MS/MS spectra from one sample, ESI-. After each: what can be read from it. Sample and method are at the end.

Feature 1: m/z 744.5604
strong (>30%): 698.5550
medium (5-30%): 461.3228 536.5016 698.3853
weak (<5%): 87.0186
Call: Composition C41H78NO10-; not identified further. Likely class: Sphingolipids. Eluted at 6.9 min. CE 35.
Fragment ions: m/z 698.5550 C40H76NO8- (loss of CH2O2); m/z 536.5016 C34H66NO3-

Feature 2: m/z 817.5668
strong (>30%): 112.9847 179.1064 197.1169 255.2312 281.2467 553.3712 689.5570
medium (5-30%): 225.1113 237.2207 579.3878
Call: Composition C41H83N2NaO10P-; not identified further. Another ion of the same compound would help confirm this. Eluted at 6.9 min. CE 35.
Fragment ions: m/z 255.2312 C16H31O2-; m/z 112.9847 C2H2NaO4-

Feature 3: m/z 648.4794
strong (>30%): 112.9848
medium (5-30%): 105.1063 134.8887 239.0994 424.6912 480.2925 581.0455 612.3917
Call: Composition C36H67NNaO7-; not identified further. Another ion of the same compound would help confirm this. Eluted at 6.9 min. CE 35.
Fragment ions: m/z 480.2925 C24H43NNaO7- (loss of C12H24); m/z 112.9848 C2H2NaO4-

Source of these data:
Organism or sample type: Homo sapiens
Instrument: Obitrap ID-X Tribrid
Run details: method: HILIC, negative ESI, metabolomics; material: tibial bone; time: 2-10 days (fresh, pre-placement); decomposition stage: Fresh; clinical group: deceased body donor
Title: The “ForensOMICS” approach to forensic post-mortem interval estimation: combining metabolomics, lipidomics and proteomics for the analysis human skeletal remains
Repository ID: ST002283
